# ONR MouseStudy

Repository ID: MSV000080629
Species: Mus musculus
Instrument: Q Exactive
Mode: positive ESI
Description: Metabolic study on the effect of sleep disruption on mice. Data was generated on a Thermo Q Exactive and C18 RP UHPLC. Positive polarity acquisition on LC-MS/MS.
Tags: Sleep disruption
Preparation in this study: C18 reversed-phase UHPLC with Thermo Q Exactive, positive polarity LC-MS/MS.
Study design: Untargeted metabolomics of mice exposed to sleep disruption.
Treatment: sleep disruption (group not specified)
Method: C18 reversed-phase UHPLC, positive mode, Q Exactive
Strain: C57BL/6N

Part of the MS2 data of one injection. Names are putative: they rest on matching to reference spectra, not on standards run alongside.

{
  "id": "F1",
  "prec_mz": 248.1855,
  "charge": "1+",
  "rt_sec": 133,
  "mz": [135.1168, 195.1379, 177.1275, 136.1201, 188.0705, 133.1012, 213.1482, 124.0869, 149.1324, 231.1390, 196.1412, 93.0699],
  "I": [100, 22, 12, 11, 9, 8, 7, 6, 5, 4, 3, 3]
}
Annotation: C12H26NO4+; most likely C12H22O4 as [M+NH4]+. No structure assigned. Confidence 0.98.
Peak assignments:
213.1482 C12H21O3+ (H2O + NH3 lost)
195.1379 C12H19O2+ (2 H2O + NH3 lost)
177.1275 C12H17O+ (H9NO3 lost)
149.1324 C11H17+ (CH9NO4 lost)
135.1168 C10H15+
133.1012 C10H13+

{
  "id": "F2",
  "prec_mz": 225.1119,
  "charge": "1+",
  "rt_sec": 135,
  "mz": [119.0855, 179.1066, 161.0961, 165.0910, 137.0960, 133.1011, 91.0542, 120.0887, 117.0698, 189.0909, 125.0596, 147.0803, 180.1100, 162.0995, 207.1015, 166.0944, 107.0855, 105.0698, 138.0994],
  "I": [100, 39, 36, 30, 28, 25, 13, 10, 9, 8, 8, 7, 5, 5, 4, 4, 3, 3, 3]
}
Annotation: Ion formula C12H17O4+; adduct and structure open. Confidence 1.00.
Peak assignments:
207.1015 C12H15O3+ (H2O lost)
189.0909 C12H13O2+ (2 H2O lost)
179.1066 C11H15O2+ (CH2O2 lost)
165.0910 C10H13O2+ (C2H4O2 lost)
161.0961 C11H13O+ (CH2O2 + H2O lost)
147.0803 C10H11O+ (C2H6O3 lost)
137.0960 C9H13O+ (C3H4O3 lost)
133.1011 C10H13+ (C2H4O4 lost)
125.0596 C7H9O2+
119.0855 C9H11+
117.0698 C9H9+
91.0542 C7H7+

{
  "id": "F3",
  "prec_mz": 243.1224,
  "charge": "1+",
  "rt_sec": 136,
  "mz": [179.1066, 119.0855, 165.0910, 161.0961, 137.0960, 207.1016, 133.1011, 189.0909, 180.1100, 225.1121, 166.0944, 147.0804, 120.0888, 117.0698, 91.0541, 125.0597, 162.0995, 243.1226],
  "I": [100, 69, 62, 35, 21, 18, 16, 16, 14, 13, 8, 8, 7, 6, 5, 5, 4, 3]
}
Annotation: Ion formula C12H19O5+; adduct and structure open. Confidence 1.00.
Peak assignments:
243.1226 C12H19O5+ precursor
225.1121 C12H17O4+ (H2O lost)
207.1016 C12H15O3+ (2 H2O lost)
189.0909 C12H13O2+ (3 H2O lost)
179.1066 C11H15O2+ (CH2O2 + H2O lost)
165.0910 C10H13O2+ (C2H6O3 lost)
161.0961 C11H13O+ (CH6O4 lost)
147.0804 C10H11O+ (C2H8O4 lost)
137.0960 C9H13O+
133.1011 C10H13+
125.0597 C7H9O2+
119.0855 C9H11+
117.0698 C9H9+
91.0541 C7H7+

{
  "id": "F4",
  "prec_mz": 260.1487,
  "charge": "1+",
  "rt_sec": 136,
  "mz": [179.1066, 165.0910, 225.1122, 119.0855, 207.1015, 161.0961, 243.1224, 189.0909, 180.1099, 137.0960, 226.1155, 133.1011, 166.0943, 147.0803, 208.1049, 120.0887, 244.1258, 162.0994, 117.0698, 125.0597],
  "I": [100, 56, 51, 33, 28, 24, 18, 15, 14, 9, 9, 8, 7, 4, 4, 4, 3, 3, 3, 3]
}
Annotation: C12H22NO5+; most likely C12H18O5 as [M+NH4]+. No structure assigned. Confidence 0.98.
Peak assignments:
243.1224 C12H19O5+ (NH3 lost)
225.1122 C12H17O4+ (H2O + NH3 lost)
207.1015 C12H15O3+ (2 H2O + NH3 lost)
189.0909 C12H13O2+ (H9NO3 lost)
179.1066 C11H15O2+ (CH7NO3 lost)
165.0910 C10H13O2+ (C2H9NO3 lost)
161.0961 C11H13O+ (CH9NO4 lost)
147.0803 C10H11O+
137.0960 C9H13O+
133.1011 C10H13+
119.0855 C9H11+

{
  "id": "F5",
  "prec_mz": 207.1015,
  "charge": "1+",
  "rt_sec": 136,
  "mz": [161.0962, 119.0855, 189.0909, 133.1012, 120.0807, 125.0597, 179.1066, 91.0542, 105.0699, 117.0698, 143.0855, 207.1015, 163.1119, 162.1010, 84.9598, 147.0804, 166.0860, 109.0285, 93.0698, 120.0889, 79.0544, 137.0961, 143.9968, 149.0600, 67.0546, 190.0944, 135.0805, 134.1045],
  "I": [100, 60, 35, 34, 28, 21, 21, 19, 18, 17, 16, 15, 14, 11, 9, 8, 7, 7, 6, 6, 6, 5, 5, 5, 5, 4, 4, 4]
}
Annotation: Level 4: C12H15O3+. Co-elutes with F3, which gives this ion as a fragment: possibly formed in the source.
Peak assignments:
207.1015 C12H15O3+ precursor
189.0909 C12H13O2+ (H2O lost)
179.1066 C11H15O2+ (CO lost)
163.1119 C11H15O+ (CO2 lost)
161.0962 C11H13O+ (CH2O2 lost)
149.0600 C9H9O2+ (C3H6O lost)
147.0804 C10H11O+ (C2H4O2 lost)
143.0855 C11H11+ (CH2O2 + H2O lost)
137.0961 C9H13O+ (C3H2O2 lost)
135.0805 C9H11O+ (C3H4O2 lost)
133.1012 C10H13+ (C2H2O3 lost)
125.0597 C7H9O2+ (C5H6O lost)
119.0855 C9H11+ (C3H4O3 lost)
117.0698 C9H9+ (C3H6O3 lost)
109.0285 C6H5O2+ (C6H10O lost)
105.0699 C8H9+
93.0698 C7H9+
91.0542 C7H7+
79.0544 C6H7+
67.0546 C5H7+

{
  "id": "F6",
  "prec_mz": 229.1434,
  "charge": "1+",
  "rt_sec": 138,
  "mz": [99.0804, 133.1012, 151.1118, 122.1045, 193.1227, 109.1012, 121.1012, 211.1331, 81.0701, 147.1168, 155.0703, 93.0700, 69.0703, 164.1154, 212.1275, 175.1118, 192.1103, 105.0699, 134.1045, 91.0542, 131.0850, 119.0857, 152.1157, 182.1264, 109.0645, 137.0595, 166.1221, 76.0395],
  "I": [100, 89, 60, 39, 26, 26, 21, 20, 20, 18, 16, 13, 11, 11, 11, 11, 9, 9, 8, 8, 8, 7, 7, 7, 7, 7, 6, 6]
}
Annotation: C12H21O4+; most likely C12H20O4 as [M+H]+. No structure assigned. Confidence 0.97.
Peak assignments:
211.1331 C12H19O3+ (H2O lost)
193.1227 C12H17O2+ (2 H2O lost)
175.1118 C12H15O+ (3 H2O lost)
155.0703 C8H11O3+ (C4H10O lost)
151.1118 C10H15O+ (C2H6O3 lost)
147.1168 C11H15+ (CH6O4 lost)
133.1012 C10H13+ (C2H8O4 lost)
131.0850 C10H11+ (C2H10O4 lost)
119.0857 C9H11+
109.1012 C8H13+
109.0645 C7H9O+
105.0699 C8H9+
99.0804 C6H11O+
93.0700 C7H9+
91.0542 C7H7+
81.0701 C6H9+
69.0703 C5H9+

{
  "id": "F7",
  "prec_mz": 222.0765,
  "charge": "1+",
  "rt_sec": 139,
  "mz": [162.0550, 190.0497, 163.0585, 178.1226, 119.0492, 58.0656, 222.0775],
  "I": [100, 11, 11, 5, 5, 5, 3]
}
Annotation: C11H12NO4+; most likely C11H11NO4 as [M+H]+. No structure assigned. Confidence 0.95.
Possible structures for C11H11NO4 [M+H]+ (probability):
0.12 Methyl 5-hydroxyoxindole-3-acetate, COC(=O)CC1C(=O)Nc2ccc(O)cc21
0.88 something else
Peak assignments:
222.0775 C11H12NO4+ precursor
190.0497 C10H8NO3+ (CH4O lost)
162.0550 C9H8NO2+ (C2H4O2 lost)
119.0492 C8H7O+
58.0656 C3H8N+

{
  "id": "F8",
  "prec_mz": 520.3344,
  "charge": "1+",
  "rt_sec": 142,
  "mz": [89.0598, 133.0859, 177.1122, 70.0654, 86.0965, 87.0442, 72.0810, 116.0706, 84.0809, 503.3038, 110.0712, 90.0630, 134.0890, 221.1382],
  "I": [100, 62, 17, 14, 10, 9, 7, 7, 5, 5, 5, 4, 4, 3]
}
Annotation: Ion formula C22H50NO12+; adduct and structure open. Class: Organooxygen compounds. Confidence 0.98.
Peak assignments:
503.3038 C22H47O12+ (NH3 lost)
177.1122 C8H17O4+
133.0859 C6H13O3+
89.0598 C4H9O2+
87.0442 C4H7O2+

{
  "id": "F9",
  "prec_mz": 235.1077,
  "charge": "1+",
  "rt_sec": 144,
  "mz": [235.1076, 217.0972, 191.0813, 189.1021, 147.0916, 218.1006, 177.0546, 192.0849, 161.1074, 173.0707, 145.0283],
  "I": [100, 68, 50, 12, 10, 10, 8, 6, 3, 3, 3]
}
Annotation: Ion formula C12H15N2O3+; adduct and structure open. Confidence 1.00.
Peak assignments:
235.1076 C12H15N2O3+ precursor
217.0972 C12H13N2O2+ (H2O lost)
191.0813 C10H11N2O2+ (C2H4O lost)
189.1021 C11H13N2O+ (CH2O2 lost)
177.0546 C10H9O3+ (C2H6N2 lost)
173.0707 C10H9N2O+ (C2H6O2 lost)
161.1074 C10H13N2+ (C2H2O3 lost)
147.0916 C9H11N2+ (C3H4O3 lost)

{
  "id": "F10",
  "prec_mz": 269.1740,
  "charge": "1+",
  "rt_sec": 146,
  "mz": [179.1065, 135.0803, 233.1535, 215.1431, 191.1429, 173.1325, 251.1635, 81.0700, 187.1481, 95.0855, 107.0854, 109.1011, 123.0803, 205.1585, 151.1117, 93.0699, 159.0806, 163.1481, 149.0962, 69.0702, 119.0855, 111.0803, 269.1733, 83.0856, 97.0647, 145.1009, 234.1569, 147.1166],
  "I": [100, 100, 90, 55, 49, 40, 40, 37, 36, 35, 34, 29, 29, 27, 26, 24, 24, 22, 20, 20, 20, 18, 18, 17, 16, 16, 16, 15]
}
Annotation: Ion formula C15H25O4+; adduct and structure open. Confidence 1.00.
Peak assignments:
269.1733 C15H25O4+ precursor
251.1635 C15H23O3+ (H2O lost)
233.1535 C15H21O2+ (2 H2O lost)
215.1431 C15H19O+ (3 H2O lost)
205.1585 C14H21O+ (CH2O2 + H2O lost)
191.1429 C13H19O+ (C2H6O3 lost)
187.1481 C14H19+ (CH6O4 lost)
179.1065 C11H15O2+ (C4H10O2 lost)
173.1325 C13H17+ (C2H8O4 lost)
163.1481 C12H19+
151.1117 C10H15O+
149.0962 C10H13O+
147.1166 C11H15+
145.1009 C11H13+
135.0803 C9H11O+
123.0803 C8H11O+
119.0855 C9H11+
111.0803 C7H11O+
109.1011 C8H13+
107.0854 C8H11+
97.0647 C6H9O+
95.0855 C7H11+
93.0699 C7H9+
83.0856 C6H11+
81.0700 C6H9+
69.0702 C5H9+

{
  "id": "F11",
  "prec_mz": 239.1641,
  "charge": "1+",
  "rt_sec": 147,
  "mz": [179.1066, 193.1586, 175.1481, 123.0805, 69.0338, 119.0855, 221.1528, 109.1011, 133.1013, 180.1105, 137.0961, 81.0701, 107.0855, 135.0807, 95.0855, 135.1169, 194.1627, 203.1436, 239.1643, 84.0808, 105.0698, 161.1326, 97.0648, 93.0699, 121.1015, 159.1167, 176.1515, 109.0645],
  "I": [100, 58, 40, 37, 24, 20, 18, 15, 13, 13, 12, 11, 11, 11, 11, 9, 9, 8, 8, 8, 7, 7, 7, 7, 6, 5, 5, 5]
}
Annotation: C14H23O3+; most likely C14H22O3 as [M+H]+. No structure assigned. Confidence 0.94.
Peak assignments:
239.1643 C14H23O3+ precursor
221.1528 C14H21O2+ (H2O lost)
203.1436 C14H19O+ (2 H2O lost)
193.1586 C13H21O+ (CH2O2 lost)
179.1066 C11H15O2+ (C3H8O lost)
175.1481 C13H19+ (CH2O2 + H2O lost)
161.1326 C12H17+ (C2H6O3 lost)
159.1167 C12H15+ (C2H8O3 lost)
137.0961 C9H13O+
135.1169 C10H15+
135.0807 C9H11O+
133.1013 C10H13+
123.0805 C8H11O+
119.0855 C9H11+
109.1011 C8H13+
109.0645 C7H9O+
107.0855 C8H11+
105.0698 C8H9+
97.0648 C6H9O+
95.0855 C7H11+
93.0699 C7H9+
81.0701 C6H9+
69.0338 C4H5O+

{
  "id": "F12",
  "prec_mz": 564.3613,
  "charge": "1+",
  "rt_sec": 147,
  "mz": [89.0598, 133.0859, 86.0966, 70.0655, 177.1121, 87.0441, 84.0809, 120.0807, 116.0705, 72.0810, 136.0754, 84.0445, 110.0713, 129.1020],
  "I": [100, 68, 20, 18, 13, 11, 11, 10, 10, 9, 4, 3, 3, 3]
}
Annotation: Ion formula C24H54NO13+; adduct and structure open. Class: Organooxygen compounds. Confidence 1.00.
Peak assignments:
177.1121 C8H17O4+
133.0859 C6H13O3+
89.0598 C4H9O2+
87.0441 C4H7O2+

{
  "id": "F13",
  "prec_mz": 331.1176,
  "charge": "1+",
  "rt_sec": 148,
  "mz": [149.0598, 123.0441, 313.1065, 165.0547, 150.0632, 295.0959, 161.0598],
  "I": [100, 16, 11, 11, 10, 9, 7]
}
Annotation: C18H19O6+; most likely C18H18O6 as [M+H]+. No structure assigned. Confidence 0.99.
Possible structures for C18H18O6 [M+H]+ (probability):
0.13 3,4-bis[(3,4-dihydroxyphenyl)methyl]oxolan-2-one, O=C1OCC(Cc2ccc(O)c(O)c2)C1Cc1ccc(O)c(O)c1
0.06 O=C1OCC(Cc2cc(O)cc(O)c2)C1Cc1cc(O)cc(O)c1 (in silico)
0.81 something else
Peak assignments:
313.1065 C18H17O5+ (H2O lost)
295.0959 C18H15O4+ (2 H2O lost)
165.0547 C9H9O3+
161.0598 C10H9O2+
149.0598 C9H9O2+
123.0441 C7H7O2+

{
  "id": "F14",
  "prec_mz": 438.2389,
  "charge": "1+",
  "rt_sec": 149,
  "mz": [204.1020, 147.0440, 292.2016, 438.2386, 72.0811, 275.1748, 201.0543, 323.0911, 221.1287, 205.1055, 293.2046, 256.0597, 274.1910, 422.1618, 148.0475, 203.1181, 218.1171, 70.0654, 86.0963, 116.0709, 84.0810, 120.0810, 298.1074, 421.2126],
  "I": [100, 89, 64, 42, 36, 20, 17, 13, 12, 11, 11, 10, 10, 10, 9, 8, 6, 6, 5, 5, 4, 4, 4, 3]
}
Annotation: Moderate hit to Dicoumaroyl Spermidine, O=C(C=Cc1ccc(O)cc1)NCCCCNCCCNC(=O)C=Cc1ccc(O)cc1; C25H31N3O4 as [M+H]+. The formula is firmer than the structure.
Peak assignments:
438.2386 C25H32N3O4+ precursor
421.2126 C25H29N2O4+ (NH3 lost)
292.2016 C16H26N3O2+
275.1748 C16H23N2O2+
274.1910 C16H24N3O+
221.1287 C12H17N2O2+
204.1020 C12H14NO2+
203.1181 C12H15N2O+
147.0440 C9H7O2+
72.0811 C4H10N+

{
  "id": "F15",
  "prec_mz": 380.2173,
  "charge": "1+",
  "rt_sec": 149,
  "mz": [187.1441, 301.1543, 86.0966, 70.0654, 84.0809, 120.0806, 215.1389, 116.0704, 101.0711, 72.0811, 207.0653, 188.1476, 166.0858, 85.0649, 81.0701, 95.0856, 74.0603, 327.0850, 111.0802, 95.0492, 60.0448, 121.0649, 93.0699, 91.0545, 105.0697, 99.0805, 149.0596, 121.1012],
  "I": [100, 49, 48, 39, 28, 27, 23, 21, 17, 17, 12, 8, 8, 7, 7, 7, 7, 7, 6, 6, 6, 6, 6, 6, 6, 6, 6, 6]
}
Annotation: C19H30N3O5+; most likely C19H29N3O5 as [M+H]+. No structure assigned. Class: Polypeptides. Confidence 0.96.
Peak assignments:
301.1543 C17H21N2O3+ (C2H9NO2 lost)
215.1389 C10H19N2O3+
207.0653 C11H11O4+
187.1441 C9H19N2O2+
166.0858 C9H12NO2+
149.0596 C9H9O2+
121.0649 C8H9O+
120.0806 C8H10N+
116.0704 C5H10NO2+
111.0802 C7H11O+
105.0697 C8H9+
101.0711 C4H9N2O+
99.0805 C6H11O+
95.0856 C7H11+
95.0492 C6H7O+
93.0699 C7H9+
91.0545 C7H7+
86.0966 C5H12N+
85.0649 C5H9O+
84.0809 C5H10N+
81.0701 C6H9+
74.0603 C3H8NO+
72.0811 C4H10N+
70.0654 C4H8N+
60.0448 C2H6NO+

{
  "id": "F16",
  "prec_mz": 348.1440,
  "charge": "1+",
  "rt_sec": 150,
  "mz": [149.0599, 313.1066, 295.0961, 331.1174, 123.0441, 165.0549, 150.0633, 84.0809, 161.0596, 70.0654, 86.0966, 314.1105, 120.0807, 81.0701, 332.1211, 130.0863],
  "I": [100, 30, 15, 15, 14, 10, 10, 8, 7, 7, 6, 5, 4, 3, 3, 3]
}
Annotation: C18H22NO6+; most likely C18H18O6 as [M+NH4]+. No structure assigned. Confidence 0.98.
Peak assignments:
331.1174 C18H19O6+ (NH3 lost)
313.1066 C18H17O5+ (H2O + NH3 lost)
295.0961 C18H15O4+ (2 H2O + NH3 lost)
165.0549 C9H9O3+
161.0596 C10H9O2+
149.0599 C9H9O2+
123.0441 C7H7O2+

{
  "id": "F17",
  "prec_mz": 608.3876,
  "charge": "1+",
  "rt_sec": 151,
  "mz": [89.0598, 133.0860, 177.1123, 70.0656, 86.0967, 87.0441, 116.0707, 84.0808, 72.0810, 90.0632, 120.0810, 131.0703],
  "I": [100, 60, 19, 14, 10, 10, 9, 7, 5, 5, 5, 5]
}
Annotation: [M+NH4]+ of C26H54O14: HO-PEG13-OH, OCCOCCOCCOCCOCCOCCOCCOCCOCCOCCOCCOCCOCCO. Class: Organooxygen compounds. Confidence 0.94.
Possible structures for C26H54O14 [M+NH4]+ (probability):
0.94 HO-PEG13-OH, OCCOCCOCCOCCOCCOCCOCCOCCOCCOCCOCCOCCOCCO
0.06 something else
Peak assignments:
177.1123 C8H17O4+ (*CCOCCOCCOCCO)
133.0860 C6H13O3+ (*CCOCCOCCO)
131.0703 C6H11O3+
89.0598 C4H9O2+ (*CCOCCO)
87.0441 C4H7O2+

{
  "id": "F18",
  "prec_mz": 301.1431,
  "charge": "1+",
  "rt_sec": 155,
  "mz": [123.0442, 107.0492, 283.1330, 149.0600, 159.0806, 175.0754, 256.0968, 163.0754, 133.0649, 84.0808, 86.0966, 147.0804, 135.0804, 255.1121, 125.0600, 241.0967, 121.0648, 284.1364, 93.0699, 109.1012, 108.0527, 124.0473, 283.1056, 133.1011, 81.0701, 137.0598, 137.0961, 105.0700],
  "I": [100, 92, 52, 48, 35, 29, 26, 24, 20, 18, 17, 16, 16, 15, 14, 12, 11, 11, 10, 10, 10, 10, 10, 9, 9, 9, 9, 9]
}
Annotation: Precursor ion composition C18H21O4+; no structure assigned.
Peak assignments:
283.1330 C18H19O3+ (H2O lost)
175.0754 C11H11O2+
163.0754 C10H11O2+
159.0806 C11H11O+
149.0600 C9H9O2+
147.0804 C10H11O+
137.0961 C9H13O+
137.0598 C8H9O2+
135.0804 C9H11O+
133.1011 C10H13+
133.0649 C9H9O+
125.0600 C7H9O2+
123.0442 C7H7O2+
121.0648 C8H9O+
109.1012 C8H13+
107.0492 C7H7O+
105.0700 C8H9+
93.0699 C7H9+
81.0701 C6H9+

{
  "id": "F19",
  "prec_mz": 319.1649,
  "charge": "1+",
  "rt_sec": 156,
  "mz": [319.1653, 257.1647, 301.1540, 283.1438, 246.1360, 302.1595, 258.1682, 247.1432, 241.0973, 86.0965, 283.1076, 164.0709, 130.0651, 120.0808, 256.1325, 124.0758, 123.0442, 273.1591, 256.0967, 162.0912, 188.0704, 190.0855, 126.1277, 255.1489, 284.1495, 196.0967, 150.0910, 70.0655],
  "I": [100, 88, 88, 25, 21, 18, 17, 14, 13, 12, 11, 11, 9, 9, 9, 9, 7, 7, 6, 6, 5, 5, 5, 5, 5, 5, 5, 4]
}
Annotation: C17H23N2O4+; most likely C17H22N2O4 as [M+H]+. No structure assigned. Confidence 0.89.
Peak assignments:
319.1653 C17H23N2O4+ precursor
301.1540 C17H21N2O3+ (H2O lost)
283.1438 C17H19N2O2+ (2 H2O lost)
273.1591 C16H21N2O2+ (CH2O2 lost)
257.1647 C16H21N2O+ (CH2O3 lost)
256.1325 C16H18NO2+ (CH5NO2 lost)
256.0967 C15H14NO3+ (C2H9NO lost)
255.1489 C16H19N2O+ (CH2O2 + H2O lost)
247.1432 C14H19N2O2+ (C3H4O2 lost)
246.1360 C14H18N2O2+•
241.0973 C14H13N2O2+ (C3H10O2 lost)
196.0967 C10H14NO3+
190.0855 C11H12NO2+
188.0704 C11H10NO2+
164.0709 C9H10NO2+
162.0912 C10H12NO+
150.0910 C9H12NO+
130.0651 C9H8N+
126.1277 C8H16N+
124.0758 C7H10NO+
123.0442 C7H7O2+
120.0808 C8H10N+
86.0965 C5H12N+
70.0655 C4H8N+

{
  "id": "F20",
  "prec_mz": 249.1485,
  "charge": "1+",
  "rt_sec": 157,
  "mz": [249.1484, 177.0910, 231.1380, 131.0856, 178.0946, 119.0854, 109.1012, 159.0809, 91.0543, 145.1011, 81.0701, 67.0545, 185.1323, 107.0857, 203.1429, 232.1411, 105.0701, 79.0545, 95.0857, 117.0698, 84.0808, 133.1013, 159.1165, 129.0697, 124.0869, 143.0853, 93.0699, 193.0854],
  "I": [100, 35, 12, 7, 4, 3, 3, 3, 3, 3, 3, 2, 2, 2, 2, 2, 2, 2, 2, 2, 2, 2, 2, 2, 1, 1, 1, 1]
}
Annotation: Ion formula C15H21O3+; adduct and structure open. Confidence 1.00.
Peak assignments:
249.1484 C15H21O3+ precursor
231.1380 C15H19O2+ (H2O lost)
203.1429 C14H19O+ (CH2O2 lost)
185.1323 C14H17+ (CH2O2 + H2O lost)
177.0910 C11H13O2+ (C4H8O lost)
159.1165 C12H15+ (C3H6O3 lost)
159.0809 C11H11O+ (C4H10O2 lost)
145.1011 C11H13+
143.0853 C11H11+
133.1013 C10H13+
131.0856 C10H11+
129.0697 C10H9+
119.0854 C9H11+
117.0698 C9H9+
109.1012 C8H13+
107.0857 C8H11+
105.0701 C8H9+
95.0857 C7H11+
93.0699 C7H9+
91.0543 C7H7+
81.0701 C6H9+
79.0545 C6H7+
67.0545 C5H7+

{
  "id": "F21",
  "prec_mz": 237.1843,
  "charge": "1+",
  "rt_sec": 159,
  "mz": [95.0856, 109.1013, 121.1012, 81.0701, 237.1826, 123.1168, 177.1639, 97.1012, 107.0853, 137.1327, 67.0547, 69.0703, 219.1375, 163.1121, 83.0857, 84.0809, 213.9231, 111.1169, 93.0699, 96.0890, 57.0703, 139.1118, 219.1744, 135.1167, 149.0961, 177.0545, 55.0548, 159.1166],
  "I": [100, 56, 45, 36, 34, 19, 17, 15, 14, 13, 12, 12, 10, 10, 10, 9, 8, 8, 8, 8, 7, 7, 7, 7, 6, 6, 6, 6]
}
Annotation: C15H25O2+; most likely C15H24O2 as [M+H]+. No structure assigned. Confidence 0.87.
Peak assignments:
237.1826 C15H25O2+ precursor
219.1744 C15H23O+ (H2O lost)
177.1639 C13H21+ (C2H4O2 lost)
163.1121 C11H15O+ (C4H10O lost)
159.1166 C12H15+ (C3H10O2 lost)
149.0961 C10H13O+ (C5H12O lost)
139.1118 C9H15O+ (C6H10O lost)
137.1327 C10H17+
135.1167 C10H15+
123.1168 C9H15+
111.1169 C8H15+
109.1013 C8H13+
107.0853 C8H11+
97.1012 C7H13+
95.0856 C7H11+
93.0699 C7H9+
83.0857 C6H11+
81.0701 C6H9+
69.0703 C5H9+
67.0547 C5H7+
57.0703 C4H9+
55.0548 C4H7+

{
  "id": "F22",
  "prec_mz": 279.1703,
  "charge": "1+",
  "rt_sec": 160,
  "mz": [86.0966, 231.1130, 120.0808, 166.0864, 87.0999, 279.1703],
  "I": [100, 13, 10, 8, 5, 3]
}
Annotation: H-Leu-Phe-OH, C15H22N2O3, [M+H]+, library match (level 2). SMILES CC(C)CC(N)C(=O)NC(Cc1ccccc1)C(=O)O A positional isomer or stereoisomer could give the same spectrum. Class: Organic acids and derivatives > Carboxylic acids and derivatives.
Peak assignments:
279.1703 C15H23N2O3+ precursor
166.0864 C9H12NO2+
120.0808 C8H10N+
86.0966 C5H12N+
